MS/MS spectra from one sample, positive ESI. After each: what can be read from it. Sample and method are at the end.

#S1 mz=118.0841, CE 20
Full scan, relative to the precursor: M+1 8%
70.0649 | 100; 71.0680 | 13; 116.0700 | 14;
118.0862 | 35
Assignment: The ion is C5H12NO2+. Confidence 0.91. Elutes at 1005 s.
Annotated peaks: 118.0862 = C5H12NO2+ precursor; 70.0649 = C4H8N+ (loss of CH4O2)

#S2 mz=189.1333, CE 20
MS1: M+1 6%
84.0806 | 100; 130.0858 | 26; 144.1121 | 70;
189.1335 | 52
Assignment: The ion is C7H17N4O2+. Likely class: Carboxylic acids and derivatives. Confidence 1.00. Elutes at 1000 s.
Annotated peaks: 189.1335 = C7H17N4O2+ precursor; 144.1121 = C6H14N3O+ (loss of CH3NO); 130.0858 = C6H12NO2+ (loss of CH5N3); 84.0806 = C5H10N+

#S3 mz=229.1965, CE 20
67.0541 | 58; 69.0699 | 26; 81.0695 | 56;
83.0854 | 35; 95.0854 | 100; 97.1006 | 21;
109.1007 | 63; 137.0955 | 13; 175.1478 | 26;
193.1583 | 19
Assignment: The ion is C17H25+. Confidence 0.98. Elutes at 1710 s.
Annotated peaks: 175.1478 = C13H19+ (loss of C4H6); 109.1007 = C8H13+; 97.1006 = C7H13+; 95.0854 = C7H11+; 83.0854 = C6H11+; 81.0695 = C6H9+; 69.0699 = C5H9+; 67.0541 = C5H7+

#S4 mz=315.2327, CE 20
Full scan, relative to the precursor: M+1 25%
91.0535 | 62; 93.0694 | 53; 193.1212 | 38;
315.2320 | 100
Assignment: The ion is C21H31O2+. Confidence 0.92. Elutes at 1712 s.
Chance of each structure for C21H30O2 [M+H]+: delta9-Tetrahydrocannabinol, CCCCCc1cc(O)c2c(c1)OC(C)(C)C1CCC(C)=CC21: 0.30; delta-8-tetrahydrocannabinol, CCCCCc1cc(O)c2c(c1)OC(C)(C)C1CC=C(C)CC21: 0.09; Cannabidiol, C=C(C)C1CCC(C)=CC1c1c(O)cc(CCCCC)cc1O: 0.09; none of these: 0.52
Annotated peaks: 315.2320 = C21H31O2+ precursor; 193.1212 = C12H17O2+; 93.0694 = C7H9+; 91.0535 = C7H7+

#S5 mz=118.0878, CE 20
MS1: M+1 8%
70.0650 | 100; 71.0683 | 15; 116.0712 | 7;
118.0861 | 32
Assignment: The ion is C5H12NO2+. Confidence 0.96. Elutes at 1002 s.
Annotated peaks: 118.0861 = C5H12NO2+ precursor; 70.0650 = C4H8N+ (loss of CH4O2)

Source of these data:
Organism: Homo sapiens
Mass spectrometer: Bruker Impact II QqTOF
Preparation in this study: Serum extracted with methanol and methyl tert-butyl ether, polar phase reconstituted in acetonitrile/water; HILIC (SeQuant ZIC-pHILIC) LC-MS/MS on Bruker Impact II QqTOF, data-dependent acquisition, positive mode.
Sample: material: serum; method: HILIC; SeQuant ZIC-pHILIC Column; Bruker Impact II QqTOF; clinical group: decompensated NAFLD-related cirrhosis; chromatography: HILIC; SeQuant ZIC-pHILIC Column
Project: Cirrhosis-related metabolomics study
